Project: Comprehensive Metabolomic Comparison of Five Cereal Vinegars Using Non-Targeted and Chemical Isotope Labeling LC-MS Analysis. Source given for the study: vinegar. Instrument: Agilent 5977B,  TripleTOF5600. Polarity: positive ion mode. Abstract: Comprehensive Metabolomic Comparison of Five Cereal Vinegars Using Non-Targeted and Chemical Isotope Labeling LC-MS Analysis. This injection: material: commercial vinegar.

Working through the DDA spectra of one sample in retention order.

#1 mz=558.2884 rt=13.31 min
249.079: 0.019
249.091: 0.010 "C17H13O2+"
251.136: 0.006
302.144: 0.031
329.158: 0.044
330.135: 0.013 "C18H20NO5+"
348.152: 0.107
350.205: 0.019
415.233: 0.067
443.227: 0.019
447.268: 0.010
461.234: 0.195 "C21H34N4NaO6+ (loss of C5H7NO)"
514.222: 0.006
514.239: 0.006
514.291: 0.008
530.299: 0.008 "C25H41N5NaO6+ (loss of CO)"
556.490: 0.009
558.288: 1.000 "C26H41N5NaO7+ (precursor)"
Annotation: Likely formula C26H41N5O7 ([M+Na]+, ion C26H41N5NaO7+). Likely class: Polypeptides. (p = 0.99).
Candidates for C26H41N5O7 [M+Na]+, with the chance of each: CCC(C)C(NC(=O)C(NC(=O)C1CCCN1C(=O)C1CCC(=O)N1)C(C)C)C(=O)N1CCCC1C(=O)O (in silico), p=7%; CC(C)CC(NC(=O)C(NC(=O)C1CCCN1C(=O)C1CCC(=O)N1)C(C)C)C(=O)N1CCCC1C(=O)O (in silico), p=4%; other, p=89%

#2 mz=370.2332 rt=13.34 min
55.058: 0.027
70.068: 0.614
86.097: 0.022
112.077: 0.703 "C6H10NO+"
124.075: 0.020
131.044: 0.021
140.070: 1.000 "C7H10NO2+"
149.052: 0.022
158.066: 0.030
165.075: 0.023
167.085: 0.023
168.109: 0.031
177.101: 0.048 "C10H13N2O+ (loss of C8H19NO4)"
178.045: 0.024
179.064: 0.024
192.069: 0.025
201.042: 0.077
210.116: 0.026
211.133: 0.035
211.145: 0.180 "C11H19N2O2+ (loss of C7H13NO3)"
216.090: 0.027
220.076: 0.036
235.052: 0.028
238.049: 0.037
239.140: 0.266 "C12H19N2O3+ (loss of C6H13NO2)"
250.075: 0.043
250.091: 0.048
278.072: 0.061
278.087: 0.076
306.077: 0.328
307.134: 0.032
324.166: 0.044
334.063: 0.116
334.164: 0.022
352.072: 0.023
352.112: 0.204
Annotation: Likely formula C18H31N3O5 ([M+H]+, ion C18H32N3O5+). (p = 0.95).
Candidates for C18H31N3O5 [M+H]+, with the chance of each: CCC(C)C(NC(=O)C(NC(=O)C1CCCN1C(C)=O)C(C)C)C(=O)O (in silico), p=9%; CC(=O)N1CCCC1C(=O)NC(C(=O)NC(CC(C)C)C(=O)O)C(C)C (in silico), p=5%; other, p=86%

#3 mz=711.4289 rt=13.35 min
86.098: 0.188 "C5H12N+"
129.067: 0.049
132.102: 0.710 "C6H14NO2+"
197.129: 0.425 "C10H17N2O2+"
225.125: 0.111 "C11H17N2O3+"
310.214: 0.027
338.210: 0.111
356.220: 1.000
711.437: 0.082 "C34H59N6O10+ (precursor)"
Annotation: The ion is C34H59N6O10+. (p = 0.96)

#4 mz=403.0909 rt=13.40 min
65.039: 0.030
70.070: 0.046
72.079: 0.042
86.101: 0.028
131.050: 0.042
137.058: 0.029 "C6H8F3+"
143.085: 0.059 "C11H11+"
167.070: 0.048
198.061: 0.052
201.053: 0.070
213.075: 0.090
222.078: 0.037 "C8H16NO4S+ (loss of C9H2F3N)"
223.063: 0.055
228.099: 0.056 "C12H13F3N+ (loss of C5H5NO4S)"
241.077: 0.077
244.103: 0.058
244.123: 0.077
247.135: 0.019
248.124: 0.078
269.038: 0.061
270.107: 0.081
282.042: 0.083
285.086: 0.042
285.105: 0.104
295.075: 0.159
296.063: 0.064
312.082: 0.087
313.092: 0.065 "C15H18FO4S+ (loss of C2F2N2)"
313.100: 0.218
349.075: 0.023
367.071: 0.307 "C17H14F3N2O2S+ (loss of 2 H2O)"
368.228: 0.071
385.084: 0.678 "C17H16F3N2O3S+ (loss of H2O)"
385.132: 0.036
385.175: 0.048
403.092: 1.000 "C17H18F3N2O4S+ (precursor)"
Annotation: C17H18F3N2O4S+ fits the precursor and fragments; [M+H]+ of C17H17F3N2O4S. Structure not assigned.

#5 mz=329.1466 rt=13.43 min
55.056: 0.125
57.062: 0.015
70.066: 0.057 "C4H8N+"
71.051: 0.098
72.082: 0.669 "C4H10N+"
86.099: 0.107
91.054: 0.074 "C7H7+"
98.986: 0.257
99.044: 0.330 "C5H7O2+"
101.061: 0.019
105.032: 0.030
130.063: 0.066 "C7H9NNa+ (loss of C9H13NO4)"
131.071: 0.044 "C6H11O3+ (loss of C10H11N2NaO)"
132.107: 0.089
152.107: 0.119 "C9H14NO+ (loss of C7H8NNaO3)"
170.117: 0.320 "C9H16NO2+ (loss of C7H6NNaO2)"
182.076: 0.344
188.062: 0.066
188.071: 0.093 "C11H10NO2+ (loss of C5H12NNaO2)"
198.096: 0.027
198.111: 0.054 "C8H17NNaO3+ (loss of C8H5NO)"
237.106: 0.045
255.127: 0.015
265.096: 0.016
311.142: 0.170
311.180: 0.153
329.146: 1.000 "C16H22N2NaO4+ (precursor)"
Annotation: Likely formula C16H22N2O4 ([M+Na]+, ion C16H22N2NaO4+). Likely class: Carboxylic acids and derivatives. (p = 0.95).
Candidates for C16H22N2O4 [M+Na]+, with the chance of each: Acetyl-valyl-phenylalanine, CC(=O)NC(C(=O)NC(Cc1ccccc1)C(=O)O)C(C)C, p=29%; other, p=71%

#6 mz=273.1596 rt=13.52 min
77.040: 0.037
127.055: 0.045
128.059: 0.095
129.071: 0.130 "C10H9+ (loss of C6H12N2O2)"
130.064: 0.192
143.075: 0.136
144.081: 0.452 "C10H10N+ (loss of C6H11NO2)"
154.064: 0.221
155.075: 0.073
156.080: 0.179 "C11H10N+ (loss of C5H11NO2)"
157.085: 0.062
158.060: 0.058
158.099: 0.052
166.067: 0.091
167.070: 0.273
168.081: 1.000 "C12H10N+ (loss of C4H11NO2)"
169.088: 0.050
170.092: 0.073
180.080: 0.135 "C13H10N+ (loss of C3H11NO2)"
181.089: 0.219
182.097: 0.086 "C13H12N+ (loss of C3H9NO2)"
183.103: 0.068
188.071: 0.069 "C11H10NO2+ (loss of C5H11N)"
194.097: 0.058 "C14H12N+ (loss of C2H9NO2)"
195.103: 0.049
196.113: 0.485 "C14H14N+ (loss of C2H7NO2)"
198.126: 0.044
199.136: 0.037
200.067: 0.051
200.144: 0.199
210.129: 0.138 "C15H16N+ (loss of CH5NO2)"
213.084: 0.050
214.085: 0.103 "C13H12NO2+ (loss of C3H9N)"
238.123: 0.048
256.133: 0.438 "C16H18NO2+ (loss of NH3)"
273.162: 0.073 "C16H21N2O2+ (precursor)"
Annotation: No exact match. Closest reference: Spiro[cyclohexane-1,1'-[1H]pyrido[3,4-b]indole], 2',3',4',9'-tetrahydro-, c1ccc2c3c([nH]c2c1)C1(CCCCC1)NCC3 ([M+H]+ 241.1699), shifted by +31.9898 (+O2). Formula C16H20N2O2, [M+H]+. The scaffold is a hypothesis.

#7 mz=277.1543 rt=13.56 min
65.040: 0.094 "C5H5+"
72.044: 0.049 "C3H6NO+"
77.041: 0.153
79.056: 0.034
80.048: 0.130
81.033: 0.052 "C5H5O+ (loss of C10H16N2O2)"
85.039: 0.080 "C3H5N2O+ (loss of C12H16O2)"
86.098: 0.216
91.054: 0.770 "C7H7+ (loss of C8H14N2O3)"
93.072: 0.037
107.047: 0.030
114.040: 0.021
114.089: 0.041
118.065: 0.137 "C8H8N+ (loss of C7H13NO3)"
119.051: 0.736
129.068: 0.066
131.068: 0.044
131.115: 0.089
133.078: 0.223
136.076: 1.000 "C8H10NO+ (loss of C7H11NO2)"
137.060: 0.068 "C8H9O2+ (loss of C7H12N2O)"
145.064: 0.047 "C10H9O+ (loss of C5H12N2O2)"
158.092: 0.024
163.121: 0.247
164.070: 0.074 "C9H10NO2+ (loss of C6H11NO)"
168.079: 0.125
169.093: 0.101
170.104: 0.076
195.069: 0.122
204.131: 0.083
204.145: 0.028
213.089: 0.155
232.134: 0.089 "C14H18NO2+ (loss of CH3NO)"
249.155: 0.290
249.167: 0.229
Annotation: Likely formula C15H20N2O3 ([M+H]+, ion C15H21N2O3+). Likely class: Carboxylic acids and derivatives. (p = 0.98).
Candidates for C15H20N2O3 [M+H]+, with the chance of each: Cyclo(Tyr-Leu), CC(C)CC1NC(=O)C(Cc2ccc(O)cc2)NC1=O, p=31%; CCC(C)C1NC(=O)C(Cc2ccc(O)cc2)NC1=O, p=6%; other, p=63%

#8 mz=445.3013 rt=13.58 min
60.047: 0.071
69.070: 0.087 "C5H9+"
72.083: 0.042
86.097: 0.746 "C5H12N+"
87.055: 0.026
105.062: 0.029
110.056: 0.058
114.088: 0.026
128.108: 0.125 "C7H14NO+"
128.118: 0.042 "C6H14N3+"
132.100: 0.067
137.059: 0.122 "C8H9O2+"
147.067: 0.052
173.129: 1.000 "C8H17N2O2+"
179.062: 0.025
180.072: 0.066
186.167: 0.025
199.187: 0.052
201.124: 0.600 "C9H17N2O3+"
207.035: 0.053 "C4H7N4O6+"
232.819: 0.037
241.190: 0.029
245.185: 0.682 "C12H25N2O3+"
245.206: 0.038
250.149: 0.048
256.101: 0.039
267.174: 0.045 "C19H23O+ (loss of C2H18N4O5)"
269.182: 0.070 "C9H25N4O5+ (loss of C12H16O)"
314.201: 0.314
314.232: 0.054 "C17H32NO4+ (loss of C4H9N3O2)"
341.005: 0.124
409.172: 0.050
409.192: 0.025
427.182: 0.025
427.269: 0.025
445.303: 0.090 "C21H41N4O6+ (precursor)"
Annotation: Likely formula C21H40N4O6 ([M+H]+, ion C21H41N4O6+). (p = 0.95)

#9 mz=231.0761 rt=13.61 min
55.936: 0.036
65.041: 0.038
67.055: 0.039
71.952: 0.050
77.040: 0.052 "C6H5+ (loss of C6H6N2O3)"
89.940: 0.034
103.054: 0.060 "C8H7+ (loss of C4H4N2O3)"
113.040: 0.063
117.060: 0.142
128.048: 0.054
129.059: 0.068
130.064: 0.419 "C9H8N+ (loss of C3H3NO3)"
131.003: 0.027
140.050: 0.671 "C10H6N+ (loss of C2H5NO3)"
142.061: 0.085
144.083: 0.029
157.065: 0.052 "C11H9O+ (loss of CH2N2O2)"
157.076: 0.149 "C10H9N2+ (loss of C2H2O3)"
158.055: 0.060
159.098: 0.023
166.053: 0.115
167.060: 1.000 "C11H7N2+ (loss of CH2O2 + H2O)"
170.057: 0.070
185.070: 0.862 "C11H9N2O+ (loss of CH2O2)"
185.130: 0.032
195.062: 0.291
Annotation: Likely formula C12H10N2O3 ([M+H]+, ion C12H11N2O3+). (p = 0.92).
Candidates for C12H10N2O3 [M+H]+, with the chance of each: O=C1NC(C(=O)O)Cc2c1[nH]c1ccccc21, p=21%; O=C1NC(C(=O)O)Cc2c[nH]c3cccc1c23, p=17%; other, p=62%

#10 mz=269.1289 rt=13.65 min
127.054: 0.029
128.052: 0.024
139.055: 0.040
140.052: 0.052
152.062: 0.029
154.064: 0.171
166.066: 0.157 "C12H8N+ (loss of C4H9NO2)"
167.072: 0.565
168.072: 0.187
178.072: 0.025
179.064: 0.045
180.081: 0.262 "C13H10N+ (loss of C3H7NO2)"
181.086: 0.488
182.084: 0.268
183.092: 0.151
191.073: 0.101
192.070: 0.031
193.078: 0.055
194.098: 0.042 "C14H12N+ (loss of C2H5NO2)"
195.092: 0.058 "C13H11N2+ (loss of C3H6O2)"
196.111: 0.378 "C14H14N+ (loss of C2H3NO2)"
204.083: 0.072
205.086: 0.026
206.093: 0.183
207.093: 0.151 "C14H11N2+ (loss of C2H6O2)"
208.101: 0.166
221.107: 0.022
223.122: 1.000 "C15H15N2+ (loss of CH2O2)"
241.133: 0.131 "C15H17N2O+ (loss of CO)"
251.116: 0.266
269.125: 0.091 "C16H17N2O2+ (precursor)"
Annotation: Likely formula C16H16N2O2 ([M+H]+, ion C16H17N2O2+). (p = 0.96)

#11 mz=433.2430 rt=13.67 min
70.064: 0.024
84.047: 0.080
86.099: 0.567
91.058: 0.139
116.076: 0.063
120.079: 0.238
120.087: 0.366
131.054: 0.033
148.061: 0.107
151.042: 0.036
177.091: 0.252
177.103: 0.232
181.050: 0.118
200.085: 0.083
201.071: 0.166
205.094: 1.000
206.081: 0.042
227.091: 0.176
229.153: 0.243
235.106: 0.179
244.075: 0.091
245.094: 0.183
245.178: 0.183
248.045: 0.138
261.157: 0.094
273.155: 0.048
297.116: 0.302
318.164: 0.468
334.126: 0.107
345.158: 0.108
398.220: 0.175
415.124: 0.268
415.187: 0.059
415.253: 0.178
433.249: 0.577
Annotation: No confident match or formula.

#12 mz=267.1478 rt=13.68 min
91.059: 0.057
118.066: 0.021
126.058: 0.033
131.061: 0.028
132.068: 0.026
145.076: 0.035
147.079: 0.021
147.094: 0.095
165.076: 0.033
175.086: 0.087 "C10H11N2O+ (loss of C7H8)"
176.098: 0.026
192.080: 0.022
205.098: 0.037
208.108: 0.044
218.079: 0.080
219.093: 0.093 "C15H11N2+ (loss of C2H8O)"
232.094: 0.029
233.107: 0.296 "C16H13N2+ (loss of CH6O)"
234.114: 0.062
247.121: 0.063
247.136: 0.102
249.139: 1.000 "C17H17N2+ (loss of H2O)"
267.147: 0.137 "C17H19N2O+ (precursor)"
Annotation: The ion is C17H19N2O+. (p = 0.99)

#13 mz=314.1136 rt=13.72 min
70.069: 0.056
140.050: 0.374 "C10H6N+ (loss of C6H10N2O4)"
156.076: 0.036
167.062: 1.000 "C11H7N2+ (loss of C5H9NO4)"
185.066: 0.077
194.076: 0.035
195.055: 0.371 "C12H7N2O+ (loss of C4H9NO3)"
248.989: 0.020
281.061: 0.021
296.099: 0.180
Annotation: Likely formula C16H15N3O4 ([M+H]+, ion C16H16N3O4+). (p = 0.96).
Candidates for C16H15N3O4 [M+H]+, with the chance of each: CC(O)C(NC(=O)c1cc2c(cn1)[nH]c1ccccc12)C(=O)O, p=52%; other, p=48%

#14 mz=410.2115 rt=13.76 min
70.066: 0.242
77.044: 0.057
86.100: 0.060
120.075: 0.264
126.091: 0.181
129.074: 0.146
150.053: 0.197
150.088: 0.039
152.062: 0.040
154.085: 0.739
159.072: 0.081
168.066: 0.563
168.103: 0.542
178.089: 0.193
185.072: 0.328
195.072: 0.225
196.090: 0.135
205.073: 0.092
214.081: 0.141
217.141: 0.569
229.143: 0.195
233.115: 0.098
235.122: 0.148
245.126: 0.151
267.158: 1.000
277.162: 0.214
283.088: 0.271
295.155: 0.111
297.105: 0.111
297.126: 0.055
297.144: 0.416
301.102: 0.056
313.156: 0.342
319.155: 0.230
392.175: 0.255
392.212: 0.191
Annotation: Unknown.

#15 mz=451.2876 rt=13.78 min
120.084: 0.021
151.035: 0.021
154.084: 0.033
164.072: 0.025
180.102: 0.031 "C10H14NO2+"
225.109: 0.040 "C10H18NaO4+"
225.123: 0.118 "C11H17N2O3+"
227.103: 0.023
262.128: 0.025
292.199: 0.112 "C14H27N3NaO2+ (loss of C7H13NO3)"
320.187: 0.017
320.204: 0.014
338.207: 0.650
433.136: 0.040
451.291: 1.000 "C21H40N4NaO5+ (precursor)"
Annotation: Likely formula C21H40N4O5 ([M+Na]+, ion C21H40N4NaO5+). Likely class: Polypeptides. (p = 0.96)

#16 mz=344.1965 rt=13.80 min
72.083: 0.094
85.043: 0.029
86.097: 0.176 "C5H12N+"
113.108: 0.058 "C6H13N2+"
115.053: 0.037
127.056: 0.030
128.064: 0.035
129.073: 0.033
130.065: 0.094 "C9H8N+"
132.079: 0.027
132.098: 0.022
141.103: 0.183 "C7H13N2O+"
142.066: 0.087 "C10H8N+"
143.074: 0.452
144.082: 0.091
154.065: 0.045 "C11H8N+ (loss of C8H18N2O3)"
156.080: 0.066
158.096: 1.000 "C11H12N+ (loss of C8H14N2O3)"
167.074: 0.110
168.080: 0.251 "C12H10N+ (loss of C7H16N2O3)"
169.074: 0.022
170.061: 0.058 "C11H8NO+ (loss of C8H18N2O2)"
170.094: 0.154
184.074: 0.099
185.106: 0.163
185.164: 0.177 "C10H21N2O+ (loss of C9H5NO2)"
187.108: 0.045
187.130: 0.032
196.077: 0.056
213.159: 0.061 "C11H21N2O2+ (loss of C8H5NO)"
231.173: 0.024
254.158: 0.025
301.158: 0.056
315.173: 0.039
327.087: 0.022
327.167: 0.040
Annotation: Likely formula C19H25N3O3 ([M+H]+, ion C19H26N3O3+). (p = 0.97).
Candidates for C19H25N3O3 [M+H]+, with the chance of each: CC(C)CC(NC(=O)C1Cc2c([nH]c3ccccc23)C(C)N1)C(=O)O (in silico), p=8%; CCC(C)C(NC(=O)C1Cc2c([nH]c3ccccc23)C(C)N1)C(=O)O (in silico), p=5%; other, p=87%

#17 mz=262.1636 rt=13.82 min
56.968: 0.047
65.039: 0.076 "C5H5+ (loss of C7H19NO5)"
67.057: 0.051
69.072: 0.052
77.040: 0.172 "C6H5+ (loss of C6H19NO5)"
79.056: 0.251
81.033: 0.056 "C5H5O+ (loss of C7H19NO4)"
81.072: 0.063
91.058: 0.097
93.071: 0.286 "C7H9+ (loss of C5H15NO5)"
95.056: 0.031
95.089: 0.122
107.046: 0.032
111.044: 0.033
111.115: 0.033
119.085: 0.051 "C9H11+ (loss of C3H13NO5)"
121.102: 0.531 "C9H13+ (loss of C3H11NO5)"
131.082: 0.036
131.096: 0.054
133.066: 0.072 "C9H9O+ (loss of C3H15NO4)"
135.117: 0.146 "C10H15+ (loss of C2H9NO5)"
135.126: 0.036
139.114: 0.323
145.100: 0.076
151.079: 0.058
154.072: 0.058 "C4H12NO5+ (loss of C8H12)"
163.114: 0.290
172.073: 0.103
174.090: 0.041
181.121: 0.042 "C11H17O2+ (loss of CH7NO3)"
188.101: 0.086
209.117: 0.170 "C12H17O3+ (loss of 2 H2O + NH3)"
216.101: 0.069
226.092: 0.141
227.128: 1.000 "C12H19O4+ (loss of H2O + NH3)"
244.104: 0.147
Annotation: Likely formula C12H20O5 ([M+NH4]+, ion C12H24NO5+). (p = 0.98)

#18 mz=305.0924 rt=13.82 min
84.082: 0.022
176.063: 0.023
201.054: 0.023
202.066: 0.029
203.069: 0.078
204.077: 0.106
228.072: 0.020
229.079: 0.215
230.083: 0.729
231.092: 0.360 "C16H11N2+ (loss of C2H2O3)"
242.079: 0.034
258.078: 0.220
258.886: 0.021
259.086: 1.000 "C17H11N2O+ (loss of CH2O2)"
287.082: 0.209 "C18H11N2O2+ (loss of H2O)"
Annotation: Likely formula C18H12N2O3 ([M+H]+, ion C18H13N2O3+). (p = 0.96)
